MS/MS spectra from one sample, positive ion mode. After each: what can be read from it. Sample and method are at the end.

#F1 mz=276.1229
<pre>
186.091 , 100 C12H12NO+ (C3H6O3 lost)
276.122 , 29 C15H18NO4+ (precursor)
221.052 , 16
212.106 , 12 C14H14NO+ (CH2O2 + H2O lost)
221.026 , 8
240.102 , 8 C15H14NO2+ (2 H2O lost)
258.109 , 7
228.102 , 5 C14H14NO2+ (CH4O2 lost)
86.020 , 5
100.916 , 4
</pre>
The ion is C15H18NO4+. Confidence 0.99. Elutes at 2.5 min.

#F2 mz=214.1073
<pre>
168.102 , 100 C9H14NO2+ (CH2O2 lost)
114.055 , 47 C5H8NO2+ (C5H8O2 lost)
141.000 , 14
95.049 , 9 C6H7O+ (C4H9NO3 lost)
98.060 , 7 C5H8NO+ (C5H8O3 lost)
186.092 , 7
86.097 , 6 C5H12N+ (C5H4O4 lost)
72.081 , 6 C4H10N+ (C6H6O4 lost)
158.027 , 6
82.959 , 5
</pre>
The ion is C10H16NO4+. Confidence 1.00. Elutes at 2.5 min.

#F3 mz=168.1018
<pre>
114.055 , 100 C5H8NO2+ (C4H6 lost)
168.102 , 48 C9H14NO2+ (precursor)
72.081 , 24 C4H10N+ (C5H4O2 lost)
55.055 , 16 C4H7+ (C5H7NO2 lost)
116.967 , 12
139.982 , 12
69.034 , 12 C4H5O+ (C5H9NO lost)
98.060 , 8 C5H8NO+ (C4H6O lost)
86.060 , 8 C4H8NO+ (C5H6O lost)
140.107 , 7 C8H14NO+ (CO lost)
</pre>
The ion is C9H14NO2+. Confidence 0.99. Elutes at 2.5 min.
Chance of each structure for C9H15NO3 [M+H-H2O]+: 0.13 1-(2-hydroxybutyl)-3-methylpyrrolidine-2,5-dione, CCC(O)CN1C(=O)CC(C)C1=O | 0.03 CC1CC(=O)N(C(C)(C)CO)C1=O | 0.84 other

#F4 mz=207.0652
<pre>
133.065 , 100 C9H9O+ (C2H2O3 lost)
207.065 , 46 C11H11O4+ (precursor)
161.060 , 18 C10H9O2+ (CH2O2 lost)
189.055 , 17 C11H9O3+ (H2O lost)
179.070 , 17 C10H11O3+ (CO lost)
105.070 , 16 C8H9+ (C3H2O4 lost)
177.054 , 6 C10H9O3+ (CH2O lost)
151.075 , 6 C9H11O2+ (C2O2 lost)
125.023 , 6 C6H5O3+ (C5H6O lost)
107.049 , 5 C7H7O+ (C4H4O3 lost)
</pre>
Ion C11H11O4+, likely [M+H]+ of C11H10O4; structure open. Confidence 0.86. Elutes at 2.6 min.

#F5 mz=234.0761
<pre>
121.065 , 100 C8H9O+ (C4H3NO3 lost)
234.076 , 85 C12H12NO4+ (precursor)
206.081 , 19 C11H12NO3+ (CO lost)
224.194 , 10
216.102 , 6
93.070 , 6 C7H9+ (C5H3NO4 lost)
216.064 , 5
88.022 , 5
150.091 , 4 C9H12NO+ (C3O3 lost)
180.926 , 4
</pre>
The ion is C12H12NO4+. Confidence 0.99. Elutes at 2.7 min.

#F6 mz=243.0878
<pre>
243.088 , 100 C12H11N4O2+ (precursor)
216.077 , 30 C11H10N3O2+ (HCN lost)
172.087 , 26 C10H10N3+ (C2HNO2 lost)
224.182 , 7
200.082 , 5 C11H10N3O+ (HNCO lost)
198.066 , 5 C11H8N3O+ (CH3NO lost)
201.074 , 3
137.921 , 2
</pre>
[M+H]+ of C12H10N4O2: lumichrome, Cc1cc2nc3[nH]c(=O)[nH]c(=O)c3nc2cc1C. Confidence 0.93. Elutes at 2.7 min.
Chance of each structure for C12H10N4O2 [M+H]+: 0.93 lumichrome, Cc1cc2nc3[nH]c(=O)[nH]c(=O)c3nc2cc1C | 0.07 other

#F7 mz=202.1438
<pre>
86.097 , 100 C5H12N+ (C5H8O3 lost)
132.102 , 35 C6H14NO2+ (C4H6O lost)
71.050 , 13 C4H7O+ (C6H13NO2 lost)
57.071 , 6 C4H9+ (C6H11NO3 lost)
156.138 , 4 C9H18NO+ (CH2O2 lost)
160.075 , 4
116.972 , 3
90.055 , 3
196.940 , 3
89.916 , 3
</pre>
Ion C10H20NO3+, likely [M+H]+ of C10H19NO3; structure open. Confidence 0.99. Elutes at 2.7 min.

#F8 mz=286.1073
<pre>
198.091 , 100 C13H12NO+ (C3H4O3 lost)
130.065 , 42 C9H8N+ (C7H8O4 lost)
258.113 , 36 C15H16NO3+ (CO lost)
226.086 , 36 C14H12NO2+ (C2H4O2 lost)
181.064 , 15 C13H9O+ (C3H7NO3 lost)
268.115 , 6
222.947 , 5
174.990 , 4
226.063 , 3
131.050 , 3
</pre>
The ion is C16H16NO4+. Confidence 1.00. Elutes at 2.7 min.

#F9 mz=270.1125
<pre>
252.102 , 100 C16H14NO2+ (H2O lost)
224.107 , 72 C15H14NO+ (CH2O2 lost)
105.070 , 18 C8H9+ (C8H7NO3 lost)
224.181 , 13
270.113 , 10 C16H16NO3+ (precursor)
181.092 , 6
229.053 , 6
172.190 , 5
214.817 , 5
99.123 , 5
</pre>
Ion C16H16NO3+, likely [M+H]+ of C16H15NO3; structure open. Confidence 0.96. Elutes at 2.8 min.

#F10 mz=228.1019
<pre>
228.102 , 100 C14H14NO2+ (precursor)
200.107 , 28 C13H14NO+ (CO lost)
121.065 , 25 C8H9O+ (C6H5NO lost)
133.065 , 11 C9H9O+ (C5H5NO lost)
80.050 , 6 C5H6N+ (C9H8O2 lost)
224.187 , 6
107.049 , 5 C7H7O+ (C7H7NO lost)
81.034 , 5 C5H5O+ (C9H9NO lost)
86.097 , 5
182.097 , 5 C13H12N+ (CH2O2 lost)
</pre>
The ion is C14H14NO2+. Confidence 0.99. Elutes at 2.8 min.

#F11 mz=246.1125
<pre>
121.065 , 100 C8H9O+ (C6H7NO2 lost)
228.102 , 53 C14H14NO2+ (H2O lost)
200.107 , 38 C13H14NO+ (CH2O2 lost)
133.065 , 9 C9H9O+ (C5H7NO2 lost)
80.050 , 8 C5H6N+ (C9H10O3 lost)
188.107 , 7 C12H14NO+ (C2H2O2 lost)
107.049 , 7 C7H7O+ (C7H9NO2 lost)
93.070 , 5 C7H9+ (C7H7NO3 lost)
94.066 , 4
108.045 , 3
</pre>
The ion is C14H16NO3+. Confidence 1.00. Elutes at 2.9 min.

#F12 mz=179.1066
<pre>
111.044 , 100 C6H7O2+ (C5H8 lost)
107.049 , 38 C7H7O+ (C4H8O lost)
179.106 , 24 C11H15O2+ (precursor)
123.044 , 19 C7H7O2+ (C4H8 lost)
161.095 , 16 C11H13O+ (H2O lost)
59.050 , 15 C3H7O+ (C8H8O lost)
105.070 , 15 C8H9+ (C3H6O2 lost)
133.101 , 12 C10H13+ (CH2O2 lost)
81.070 , 12 C6H9+ (C5H6O2 lost)
95.049 , 10 C6H7O+ (C5H8O lost)
</pre>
The ion is C11H15O2+. Confidence 1.00. Elutes at 2.9 min.

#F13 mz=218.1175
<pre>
121.065 , 100 C8H9O+ (C5H7NO lost)
105.070 , 46 C8H9+ (C5H7NO2 lost)
200.107 , 43 C13H14NO+ (H2O lost)
188.107 , 18 C12H14NO+ (CH2O lost)
194.943 , 17
80.050 , 16 C5H6N+ (C8H10O2 lost)
218.117 , 15 C13H16NO2+ (precursor)
172.074 , 7
65.039 , 7 C5H5+ (C8H11NO2 lost)
121.971 , 7
</pre>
Ion C13H16NO2+, likely [M+H]+ of C13H15NO2; structure open. Confidence 0.87. Elutes at 2.9 min.
Chance of each structure for C13H15NO2 [M+H]+: 0.14 OCc1cccn1CCc1ccc(O)cc1 (in silico) | 0.05 [4-[[3-(hydroxymethyl)pyrrol-1-yl]methyl]phenyl]methanol, OCc1ccc(Cn2ccc(CO)c2)cc1 | 0.81 other

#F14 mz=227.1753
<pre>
86.097 , 100 C5H12N+ (C7H11NO2 lost)
227.175 , 30 C12H23N2O2+ (precursor)
182.154 , 27 C11H20NO+ (CH3NO lost)
114.092 , 16 C6H12NO+ (C6H11NO lost)
154.159 , 14 C10H20N+ (C2H3NO2 lost)
199.180 , 9 C11H23N2O+ (CO lost)
72.045 , 6 C3H6NO+ (C9H17NO lost)
98.097 , 4
71.086 , 2
69.070 , 1
</pre>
The ion is C12H23N2O2+. Confidence 1.00. Elutes at 2.9 min.

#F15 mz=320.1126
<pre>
260.092 , 100 C14H14NO4+ (C2H4O2 lost)
320.113 , 64 C16H18NO6+ (precursor)
206.081 , 41 C11H12NO3+ (C5H6O3 lost)
302.104 , 31
204.065 , 17 C11H10NO3+ (C5H8O3 lost)
223.027 , 14
232.060 , 12 C12H10NO4+ (C4H8O2 lost)
274.107 , 10
204.102 , 7 C12H14NO2+ (C4H4O4 lost)
232.097 , 6 C13H14NO3+ (C3H4O3 lost)
</pre>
Ion C16H18NO6+, likely [M+H]+ of C16H17NO6; structure open. Confidence 0.98. Elutes at 3.0 min.

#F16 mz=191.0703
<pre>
117.070 , 100 C9H9+ (C2H2O3 lost)
173.060 , 29 C11H9O2+ (H2O lost)
145.065 , 10 C10H9O+ (CH2O2 lost)
115.054 , 8 C9H7+ (C2H4O3 lost)
91.055 , 2
167.977 , 2
139.982 , 1
191.070 , 1 C11H11O3+ (precursor)
</pre>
The ion is C11H11O3+. Confidence 1.00. Elutes at 3.0 min.

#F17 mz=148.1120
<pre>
148.112 , 100 C10H14N+ (precursor)
133.089 , 23
131.085 , 11 C10H11+ (NH3 lost)
146.096 , 7
91.055 , 6 C7H7+ (C3H7N lost)
107.086 , 6 C8H11+ (C2H3N lost)
132.081 , 5 C9H10N+ (CH4 lost)
56.965 , 5
105.070 , 4 C8H9+ (C2H5N lost)
79.055 , 4 C6H7+ (C4H7N lost)
</pre>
The ion is C10H14N+. Confidence 1.00. Elutes at 3.1 min.

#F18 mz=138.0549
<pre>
94.066 , 100 C6H8N+ (CO2 lost)
110.060 , 72 C6H8NO+ (CO lost)
138.055 , 68 C7H8NO2+ (precursor)
96.045 , 63 C5H6NO+ (C2H2O lost)
82.066 , 60 C5H8N+ (C2O2 lost)
120.045 , 37 C7H6NO+ (H2O lost)
92.050 , 23 C6H6N+ (CH2O2 lost)
65.039 , 16 C5H5+ (C2H3NO2 lost)
67.055 , 15 C5H7+ (C2HNO2 lost)
93.058 , 8
</pre>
The ion is C7H8NO2+. Confidence 0.99. Elutes at 3.1 min.

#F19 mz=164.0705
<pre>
120.081 , 100 C8H10N+ (CO2 lost)
164.071 , 33 C9H10NO2+ (precursor)
146.060 , 10 C9H8NO+ (H2O lost)
93.070 , 9 C7H9+ (C2HNO2 lost)
140.982 , 8
118.065 , 7 C8H8N+ (CH2O2 lost)
103.054 , 6 C8H7+ (CH3NO2 lost)
117.966 , 5
79.055 , 4 C6H7+ (C3H3NO2 lost)
91.054 , 4
</pre>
Ion C9H10NO2+, likely [M+H]+ of C9H9NO2; structure open. Confidence 0.77. Elutes at 3.1 min.

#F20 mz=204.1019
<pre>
204.102 , 100 C12H14NO2+ (precursor)
148.112 , 47 C10H14N+ (C2O2 lost)
176.107 , 37 C11H14NO+ (CO lost)
158.097 , 37 C11H12N+ (CH2O2 lost)
160.112 , 29 C11H14N+ (CO2 lost)
186.091 , 24 C12H12NO+ (H2O lost)
145.088 , 14 C10H11N+•
159.104 , 11 C11H13N+•
134.097 , 11 C9H12N+ (C3H2O2 lost)
82.066 , 7 C5H8N+ (C7H6O2 lost)
</pre>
The ion is C12H14NO2+. Confidence 1.00. Elutes at 3.1 min.

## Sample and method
Listed for the study as a whole: Botrytis cinerea, Bacillus subtilis
Instrument: Q Exactive HF
Method: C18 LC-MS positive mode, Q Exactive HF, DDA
Study: Botrytis-Bacillus - Interaction
Keywords: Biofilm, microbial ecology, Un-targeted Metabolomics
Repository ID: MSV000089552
